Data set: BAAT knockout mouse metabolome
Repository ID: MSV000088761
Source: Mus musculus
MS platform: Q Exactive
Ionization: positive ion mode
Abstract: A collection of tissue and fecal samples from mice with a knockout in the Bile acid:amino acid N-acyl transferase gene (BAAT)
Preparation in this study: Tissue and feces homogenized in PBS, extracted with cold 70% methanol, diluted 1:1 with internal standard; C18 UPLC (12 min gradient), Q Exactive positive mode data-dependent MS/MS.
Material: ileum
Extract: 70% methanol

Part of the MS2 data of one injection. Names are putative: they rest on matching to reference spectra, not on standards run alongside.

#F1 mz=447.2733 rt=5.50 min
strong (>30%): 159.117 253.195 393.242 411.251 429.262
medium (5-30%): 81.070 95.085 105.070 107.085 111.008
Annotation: Ion formula C26H39O6+; adduct and structure open.
Peaks: 81.070 C6H9+ | 95.085 C7H11+ | 105.070 C8H9+ | 107.085 C8H11+ | 111.008 C5H3O3+ | 159.117 C12H15+ | 253.195 C19H25+ | 393.242 C26H33O3+ | 429.262 C26H37O5+

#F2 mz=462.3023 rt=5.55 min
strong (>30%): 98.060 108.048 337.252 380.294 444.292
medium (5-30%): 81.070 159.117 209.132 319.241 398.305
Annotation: Best ion formula, uncertain: C27H44NO3S+.
Peaks: 81.070 C6H9+ | 98.060 C5H8NO+ | 108.048 C3H10NOS+ | 159.117 C12H15+ | 209.132 C16H17+ | 319.241 C24H31+ | 337.252 C24H33O+ | 380.294 C26H38NO+ | 398.305 C26H40NO2+ | 444.292 C27H42NO2S+

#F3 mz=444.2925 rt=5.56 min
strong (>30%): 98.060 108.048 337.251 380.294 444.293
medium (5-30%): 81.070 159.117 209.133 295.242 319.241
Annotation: Level 4: C27H42NO2S+. May be an in-source fragment of F2.
Peaks: 81.070 C6H9+ | 98.060 C5H8NO+ | 108.048 C3H10NOS+ | 159.117 C12H15+ | 209.133 C16H17+ | 295.242 C22H31+ | 319.241 C24H31+ | 337.251 C24H33O+ | 380.294 C26H38NO+ | 444.293 C27H42NO2S+ precursor

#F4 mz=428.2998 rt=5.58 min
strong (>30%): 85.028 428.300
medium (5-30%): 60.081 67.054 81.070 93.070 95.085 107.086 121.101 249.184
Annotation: Fragments are those of a acylcarnitine. Mass fits CAR 16:2;O2, C23H41NO6, as [M+H]+.
Peaks: 60.081 C3H10N+ | 67.054 C5H7+ | 81.070 C6H9+ | 85.028 C4H5O2+ | 93.070 C7H9+ | 95.085 C7H11+ | 107.086 C8H11+ | 121.101 C9H13+ | 249.184 C16H25O2+ | 428.300 C23H42NO6+ precursor

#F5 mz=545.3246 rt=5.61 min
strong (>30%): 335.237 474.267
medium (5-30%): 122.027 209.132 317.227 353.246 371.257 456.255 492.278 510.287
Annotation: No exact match. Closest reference: Cys-CA, CC(CCC(=O)NC(CS)C(=O)O)C1CCC2C3C(O)CC4CC(O)CCC4(C)C3CC(O)C12C ([M+NH4]+ 529.3306), shifted by +15.9949 (+O). (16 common, 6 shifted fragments) Formula C27H45NO7S, [M+NH4]+. The formula is firmer than the structure.
Peaks: 122.027 C3H8NO2S+ | 474.267 C27H40NO4S+ | 492.278 C27H42NO5S+ | 510.287 C27H44NO6S+

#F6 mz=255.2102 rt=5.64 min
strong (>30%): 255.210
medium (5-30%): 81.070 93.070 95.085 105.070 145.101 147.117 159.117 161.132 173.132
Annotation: Ion formula C19H27+; adduct and structure open.
Peaks: 81.070 C6H9+ | 93.070 C7H9+ | 95.085 C7H11+ | 105.070 C8H9+ | 145.101 C11H13+ | 147.117 C11H15+ | 159.117 C12H15+ | 161.132 C12H17+ | 173.132 C13H17+ | 255.210 C19H27+ precursor

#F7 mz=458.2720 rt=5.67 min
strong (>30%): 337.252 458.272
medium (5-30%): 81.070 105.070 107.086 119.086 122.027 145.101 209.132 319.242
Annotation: Level 3: related to the [M+H-2H2O]+ ion of Cys-UDCA, CC(CCC(=O)NC(CS)C(=O)O)C1CCC2C3C(O)CC4CC(O)CCC4(C)C3CCC12C, with -H2 (-2.0157 Da). 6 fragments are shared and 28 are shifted. That gives C27H40NO3S+. The scaffold is a hypothesis.
Peaks: 105.070 C8H9+ | 107.086 C8H11+ | 119.086 C9H11+ | 122.027 C3H8NO2S+ | 145.101 C11H13+ | 209.132 C16H17+ | 319.242 C24H31+ | 337.252 C24H33O+ | 458.272 C27H40NO3S+ precursor

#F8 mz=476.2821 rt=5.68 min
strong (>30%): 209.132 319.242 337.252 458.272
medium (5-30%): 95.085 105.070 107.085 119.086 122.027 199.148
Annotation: Ion formula C27H42NO4S+; adduct and structure open. Likely class: Steroids and steroid derivatives. May be an in-source fragment.
Peaks: 95.085 C7H11+ | 105.070 C8H9+ | 107.085 C8H11+ | 119.086 C9H11+ | 122.027 C3H8NO2S+ | 199.148 C15H19+ | 209.132 C16H17+ | 319.242 C24H31+ | 337.252 C24H33O+ | 458.272 C27H40NO3S+

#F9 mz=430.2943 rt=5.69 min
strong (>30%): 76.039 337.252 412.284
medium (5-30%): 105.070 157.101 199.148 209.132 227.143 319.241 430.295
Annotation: Ion formula C26H40NO4+; adduct and structure open. Likely class: Steroids and steroid derivatives.
Peaks: 76.039 C2H6NO2+ | 105.070 C8H9+ | 157.101 C12H13+ | 199.148 C15H19+ | 209.132 C16H17+ | 227.143 C16H19O+ | 319.241 C24H31+ | 337.252 C24H33O+ | 412.284 C26H38NO3+ | 430.295 C26H40NO4+ precursor

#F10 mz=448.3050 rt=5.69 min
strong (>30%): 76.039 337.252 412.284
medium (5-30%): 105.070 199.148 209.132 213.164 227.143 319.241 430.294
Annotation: Ion formula C26H42NO5+; adduct and structure open.
Peaks: 76.039 C2H6NO2+ | 105.070 C8H9+ | 199.148 C15H19+ | 209.132 C16H17+ | 213.164 C16H21+ | 227.143 C16H19O+ | 319.241 C24H31+ | 337.252 C24H33O+ | 412.284 C26H38NO3+ | 430.294 C26H40NO4+

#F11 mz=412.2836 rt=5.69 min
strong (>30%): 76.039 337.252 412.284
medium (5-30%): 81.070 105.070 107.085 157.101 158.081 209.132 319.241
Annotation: Ion formula C26H38NO3+; adduct and structure open. Likely class: Steroids and steroid derivatives. May be an in-source fragment. Co-elutes with F9, which gives this ion as a fragment: possibly formed in the source.
Peaks: 76.039 C2H6NO2+ | 81.070 C6H9+ | 105.070 C8H9+ | 107.085 C8H11+ | 157.101 C12H13+ | 158.081 C7H12NO3+ | 209.132 C16H17+ | 319.241 C24H31+ | 337.252 C24H33O+ | 412.284 C26H38NO3+ precursor

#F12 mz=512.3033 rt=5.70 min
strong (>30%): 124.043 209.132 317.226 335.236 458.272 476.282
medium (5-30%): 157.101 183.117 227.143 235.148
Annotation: Ion formula C27H46NO6S+; adduct and structure open.
Peaks: 124.043 C3H10NO2S+ | 157.101 C12H13+ | 183.117 C14H15+ | 209.132 C16H17+ | 227.143 C16H19O+ | 235.148 C18H19+ | 317.226 C24H29+ | 335.236 C24H31O+ | 458.272 C27H40NO3S+ | 476.282 C27H42NO4S+

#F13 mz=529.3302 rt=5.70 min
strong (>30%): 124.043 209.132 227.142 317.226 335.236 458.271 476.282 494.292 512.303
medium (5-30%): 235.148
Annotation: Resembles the [M+NH4]+ spectrum of a known compound (CC(CCC(=O)NCCS(=O)(=O)O)C1CCC2C3C(O)CC4CC(=O)CCC4(C)C3CC(O)C12C, m/z 531.3098); the precursor differs by +CH2 -O. (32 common, 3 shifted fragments) Likely C27H45NO6S, observed as [M+NH4]+. The link is tentative.
Peaks: 124.043 C3H10NO2S+ | 227.142 C16H19O+

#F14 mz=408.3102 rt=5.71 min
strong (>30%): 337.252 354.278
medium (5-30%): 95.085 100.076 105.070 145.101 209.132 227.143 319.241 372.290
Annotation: Level 3: related to the [M+H]+ ion of glycocholic acid, CC(CCC(=O)NCC(=O)O)C1CCC2C3C(O)CC4CC(O)CCC4(C)C3CC(O)C12C, with -C2H2O2 (-58.0055 Da). 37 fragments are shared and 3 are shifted. Likely C24H41NO4, observed as [M+H]+. The scaffold is a hypothesis.
Peaks: 95.085 C7H11+ | 100.076 C5H10NO+ | 105.070 C8H9+ | 145.101 C11H13+ | 209.132 C16H17+ | 319.241 C24H31+ | 337.252 C24H33O+ | 354.278 C24H36NO+ | 372.290 C24H38NO2+

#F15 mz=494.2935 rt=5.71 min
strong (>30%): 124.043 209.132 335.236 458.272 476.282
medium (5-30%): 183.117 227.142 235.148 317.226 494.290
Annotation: Best ion formula, uncertain: C27H44NO5S+. Co-elutes with F13, which gives this ion as a fragment: possibly formed in the source.
Peaks: 124.043 C3H10NO2S+ | 183.117 C14H15+ | 209.132 C16H17+ | 227.142 C16H19O+ | 235.148 C18H19+ | 317.226 C24H29+ | 335.236 C24H31O+ | 458.272 C27H40NO3S+ | 476.282 C27H42NO4S+ | 494.290 C27H44NO5S+ precursor

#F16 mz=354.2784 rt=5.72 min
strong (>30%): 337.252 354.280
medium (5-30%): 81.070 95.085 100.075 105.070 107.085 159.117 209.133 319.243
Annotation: Ion formula C24H36NO+; adduct and structure open. Co-elutes with F14, which gives this ion as a fragment: possibly formed in the source.
Peaks: 81.070 C6H9+ | 95.085 C7H11+ | 100.075 C5H10NO+ | 105.070 C8H9+ | 107.085 C8H11+ | 159.117 C12H15+ | 209.133 C16H17+ | 319.243 C24H31+ | 337.252 C24H33O+ | 354.280 C24H36NO+ precursor

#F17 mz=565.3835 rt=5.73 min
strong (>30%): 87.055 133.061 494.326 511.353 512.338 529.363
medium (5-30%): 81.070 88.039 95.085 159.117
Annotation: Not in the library, but it fragments like Asn-aMCA (CC(CCC(=O)NC(CC(N)=O)C(=O)O)C1CCC2C3C(O)C(O)C4CC(O)CCC4(C)C3CCC12C) offset by +42.0470 = +C3H6. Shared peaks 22, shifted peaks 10. That gives C31H52N2O7 ([M+H]+). The link is tentative.
Peaks: 81.070 C6H9+ | 87.055 C3H7N2O+ | 88.039 C3H6NO2+ | 95.085 C7H11+ | 133.061 C4H9N2O3+ | 159.117 C12H15+ | 494.326 C31H44NO4+ | 511.353 C31H47N2O4+ | 512.338 C31H46NO5+ | 529.363 C31H49N2O5+

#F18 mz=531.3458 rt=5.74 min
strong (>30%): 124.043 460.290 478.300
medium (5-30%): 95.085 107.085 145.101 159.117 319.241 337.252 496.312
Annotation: Ion C27H51N2O6S+, likely [M+NH4]+ of C27H47NO6S; structure open.
Possible structures for C27H47NO6S [M+NH4]+ (probability): CC(CCC(=O)NCCS(C)(=O)=O)C1CCC2C3C(O)CC4CC(O)CCC4(C)C3CC(O)C12C 0.45 | other 0.55
Peaks: 95.085 C7H11+ | 107.085 C8H11+ | 124.043 C3H10NO2S+ | 145.101 C11H13+ | 159.117 C12H15+

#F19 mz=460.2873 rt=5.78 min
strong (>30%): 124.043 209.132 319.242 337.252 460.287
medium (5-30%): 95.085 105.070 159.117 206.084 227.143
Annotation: Best ion formula, uncertain: C27H42NO3S+.
Peaks: 95.085 C7H11+ | 105.070 C8H9+ | 124.043 C3H10NO2S+ | 159.117 C12H15+ | 206.084 C8H16NO3S+ | 209.132 C16H17+ | 227.143 C16H19O+ | 319.242 C24H31+ | 337.252 C24H33O+ | 460.287 C27H42NO3S+ precursor

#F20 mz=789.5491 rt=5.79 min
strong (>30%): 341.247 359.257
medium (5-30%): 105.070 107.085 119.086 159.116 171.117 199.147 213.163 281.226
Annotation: Ion formula C46H77O10+; adduct and structure open.
Possible structures for C23H38O5 [2M+H]+ (probability): Norcholic acid, CC(CC(=O)O)C1CCC2C3C(O)CC4CC(O)CCC4(C)C3CC(O)C12C 0.30 | Noravicholic acid, CC(CC(=O)O)C1C(O)CC2C3C(O)CC4CC(O)CCC4(C)C3CCC21C 0.16 | other 0.54
Peaks: 105.070 C8H9+ | 107.085 C8H11+ | 119.086 C9H11+ | 159.116 C12H15+ | 171.117 C13H15+ | 199.147 C15H19+ | 213.163 C16H21+ | 281.226 C21H29+ | 341.247 C23H33O2+ | 359.257 C23H35O3+

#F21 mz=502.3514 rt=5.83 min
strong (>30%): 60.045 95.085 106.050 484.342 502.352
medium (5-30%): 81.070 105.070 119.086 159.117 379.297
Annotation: Ion formula C30H48NO5+; adduct and structure open.
Peaks: 60.045 C2H6NO+ | 81.070 C6H9+ | 95.085 C7H11+ | 105.070 C8H9+ | 106.050 C3H8NO3+ | 119.086 C9H11+ | 159.117 C12H15+ | 484.342 C30H46NO4+ | 502.352 C30H48NO5+ precursor

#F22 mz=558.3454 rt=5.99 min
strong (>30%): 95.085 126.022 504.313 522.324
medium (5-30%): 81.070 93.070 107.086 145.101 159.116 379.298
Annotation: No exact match. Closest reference: Taurodeoxycholic acid, CC(CCC(=O)NCCS(=O)(=O)O)C1CCC2C3CCC4CC(O)CCC4(C)C3CC(O)C12C ([M+H]+ 500.3040), shifted by +58.0419 (+C3H6O). (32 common, 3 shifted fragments) Formula C29H51NO7S, [M+H]+. The formula is firmer than the structure.
Peaks: 81.070 C6H9+ | 93.070 C7H9+ | 95.085 C7H11+ | 107.086 C8H11+ | 126.022 C2H8NO3S+ | 145.101 C11H13+ | 159.116 C12H15+ | 379.298 C27H39O+ | 522.324 C29H48NO5S+

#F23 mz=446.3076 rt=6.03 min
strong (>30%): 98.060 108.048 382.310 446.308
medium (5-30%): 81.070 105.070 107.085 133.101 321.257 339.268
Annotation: The ion is best explained as C27H44NO2S+.
Peaks: 81.070 C6H9+ | 98.060 C5H8NO+ | 105.070 C8H9+ | 107.085 C8H11+ | 108.048 C3H10NOS+ | 133.101 C10H13+ | 321.257 C24H33+ | 339.268 C24H35O+ | 382.310 C26H40NO+ | 446.308 C27H44NO2S+ precursor

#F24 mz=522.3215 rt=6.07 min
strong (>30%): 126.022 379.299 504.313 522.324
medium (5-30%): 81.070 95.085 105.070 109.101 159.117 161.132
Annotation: Ion formula C29H48NO5S+; adduct and structure open.
Peaks: 81.070 C6H9+ | 95.085 C7H11+ | 105.070 C8H9+ | 109.101 C8H13+ | 126.022 C2H8NO3S+ | 159.117 C12H15+ | 161.132 C12H17+ | 379.299 C27H39O+ | 504.313 C29H46NO4S+ | 522.324 C29H48NO5S+ precursor

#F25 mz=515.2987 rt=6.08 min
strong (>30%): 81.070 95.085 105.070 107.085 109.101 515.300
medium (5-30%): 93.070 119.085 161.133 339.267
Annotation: Best ion formula, uncertain: C30H43O7+.
Peaks: 81.070 C6H9+ | 93.070 C7H9+ | 95.085 C7H11+ | 105.070 C8H9+ | 107.085 C8H11+ | 109.101 C8H13+ | 119.085 C9H11+ | 161.133 C12H17+ | 339.267 C24H35O+ | 515.300 C30H43O7+ precursor

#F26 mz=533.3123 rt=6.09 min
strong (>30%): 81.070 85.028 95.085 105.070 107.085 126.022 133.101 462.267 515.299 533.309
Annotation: Ion C30H45O8+, likely [M+H-2H2O]+ of C30H48O10; structure open.
Peaks: 81.070 C6H9+ | 85.028 C4H5O2+ | 95.085 C7H11+ | 105.070 C8H9+ | 107.085 C8H11+ | 133.101 C10H13+ | 515.299 C30H43O7+ | 533.309 C30H45O8+ precursor

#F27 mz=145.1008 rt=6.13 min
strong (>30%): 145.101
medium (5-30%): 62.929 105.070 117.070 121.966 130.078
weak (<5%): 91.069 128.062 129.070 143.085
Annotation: Ion formula C11H13+; adduct and structure open.
Peaks: 105.070 C8H9+ | 117.070 C9H9+ | 129.070 C10H9+ | 130.078 C10H10+• | 145.101 C11H13+ precursor

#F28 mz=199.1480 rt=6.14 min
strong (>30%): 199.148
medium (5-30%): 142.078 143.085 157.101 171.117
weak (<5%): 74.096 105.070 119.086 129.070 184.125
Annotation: Ion formula C15H19+; adduct and structure open.
Peaks: 105.070 C8H9+ | 119.086 C9H11+ | 129.070 C10H9+ | 142.078 C11H10+• | 143.085 C11H11+ | 157.101 C12H13+ | 171.117 C13H15+ | 184.125 C14H16+• | 199.148 C15H19+ precursor

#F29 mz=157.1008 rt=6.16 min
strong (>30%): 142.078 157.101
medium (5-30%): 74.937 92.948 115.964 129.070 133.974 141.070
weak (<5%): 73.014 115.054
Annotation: Ion formula C12H13+; adduct and structure open.
Peaks: 115.054 C9H7+ | 129.070 C10H9+ | 141.070 C11H9+ | 142.078 C11H10+• | 157.101 C12H13+ precursor

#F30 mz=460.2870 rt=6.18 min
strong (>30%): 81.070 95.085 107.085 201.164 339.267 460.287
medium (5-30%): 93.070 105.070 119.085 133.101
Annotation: Ion formula C27H42NO3S+; adduct and structure open.
Peaks: 81.070 C6H9+ | 93.070 C7H9+ | 95.085 C7H11+ | 105.070 C8H9+ | 107.085 C8H11+ | 119.085 C9H11+ | 133.101 C10H13+ | 201.164 C15H21+ | 339.267 C24H35O+ | 460.287 C27H42NO3S+ precursor

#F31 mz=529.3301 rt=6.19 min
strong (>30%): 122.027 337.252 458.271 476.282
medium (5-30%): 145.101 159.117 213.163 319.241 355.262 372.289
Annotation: Tentative: Cys-CA (C27H45NO6S, [M+NH4]+), CC(CCC(=O)NC(CS)C(=O)O)C1CCC2C3C(O)CC4CC(O)CCC4(C)C3CC(O)C12C, or a close isomer.
Peaks: 122.027 C3H8NO2S+ | 145.101 C11H13+ | 159.117 C12H15+ | 213.163 C16H21+ | 458.271 C27H40NO3S+ | 476.282 C27H42NO4S+

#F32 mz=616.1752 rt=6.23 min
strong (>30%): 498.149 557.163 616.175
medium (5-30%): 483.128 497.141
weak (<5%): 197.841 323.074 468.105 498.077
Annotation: No confident match or formula.

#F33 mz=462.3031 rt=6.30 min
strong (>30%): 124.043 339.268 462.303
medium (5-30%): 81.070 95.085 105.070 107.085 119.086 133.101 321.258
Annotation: Ion formula C27H44NO3S+; adduct and structure open.
Peaks: 81.070 C6H9+ | 95.085 C7H11+ | 105.070 C8H9+ | 107.085 C8H11+ | 119.086 C9H11+ | 124.043 C3H10NO2S+ | 133.101 C10H13+ | 321.258 C24H33+ | 339.268 C24H35O+ | 462.303 C27H44NO3S+ precursor

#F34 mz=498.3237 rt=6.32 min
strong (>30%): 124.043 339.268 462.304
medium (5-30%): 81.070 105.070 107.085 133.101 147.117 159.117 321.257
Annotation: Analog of Taurodeoxycholic acid (CC(CCC(=O)NCCS(=O)(=O)O)C1CCC2C3CCC4CC(O)CCC4(C)C3CC(O)C12C); mass difference -1.9793, +CH2 -O. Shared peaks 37, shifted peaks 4. That gives C27H47NO5S ([M+H]+). The formula is firmer than the structure.
Peaks: 81.070 C6H9+ | 105.070 C8H9+ | 107.085 C8H11+ | 124.043 C3H10NO2S+ | 133.101 C10H13+ | 147.117 C11H15+ | 159.117 C12H15+ | 321.257 C24H33+ | 339.268 C24H35O+ | 462.304 C27H44NO3S+

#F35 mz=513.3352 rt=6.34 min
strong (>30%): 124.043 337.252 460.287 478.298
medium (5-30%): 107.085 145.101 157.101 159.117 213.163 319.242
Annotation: Best ion formula, uncertain: C27H49N2O5S+. Likely class: Steroids and steroid derivatives.
Possible structures for C27H45NO5S [M+NH4]+ (probability): CC(CCC(=O)NCCS(C)(=O)=O)C1CCC2C3C(O)CC4CC(=O)CCC4(C)C3CCC12C (in silico) 0.11 | other 0.89
Peaks: 107.085 C8H11+ | 124.043 C3H10NO2S+ | 145.101 C11H13+ | 157.101 C12H13+ | 159.117 C12H15+ | 213.163 C16H21+ | 460.287 C27H42NO3S+ | 478.298 C27H44NO4S+

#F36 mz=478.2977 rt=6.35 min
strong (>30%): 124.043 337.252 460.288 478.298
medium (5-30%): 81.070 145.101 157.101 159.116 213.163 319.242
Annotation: Best ion formula, uncertain: C27H44NO4S+. Possibly an in-source product of F35.
Peaks: 81.070 C6H9+ | 124.043 C3H10NO2S+ | 145.101 C11H13+ | 157.101 C12H13+ | 159.116 C12H15+ | 213.163 C16H21+ | 319.242 C24H31+ | 337.252 C24H33O+ | 460.288 C27H42NO3S+ | 478.298 C27H44NO4S+ precursor

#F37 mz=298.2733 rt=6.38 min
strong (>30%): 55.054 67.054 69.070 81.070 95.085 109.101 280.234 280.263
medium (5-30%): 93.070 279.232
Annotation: Ion formula C18H36NO2+; adduct and structure open.
Peaks: 55.054 C4H7+ | 67.054 C5H7+ | 69.070 C5H9+ | 81.070 C6H9+ | 93.070 C7H9+ | 95.085 C7H11+ | 109.101 C8H13+ | 280.263 C18H34NO+

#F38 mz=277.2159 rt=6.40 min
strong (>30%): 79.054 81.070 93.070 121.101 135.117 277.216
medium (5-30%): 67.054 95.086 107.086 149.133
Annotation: Lipid FA 18:3;O (C18H30O3, [M+H-H2O]+), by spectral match.
Peaks: 67.054 C5H7+ | 79.054 C6H7+ | 81.070 C6H9+ | 93.070 C7H9+ | 95.086 C7H11+ | 107.086 C8H11+ | 121.101 C9H13+ | 135.117 C10H15+ | 149.133 C11H17+ | 277.216 C18H29O2+ precursor
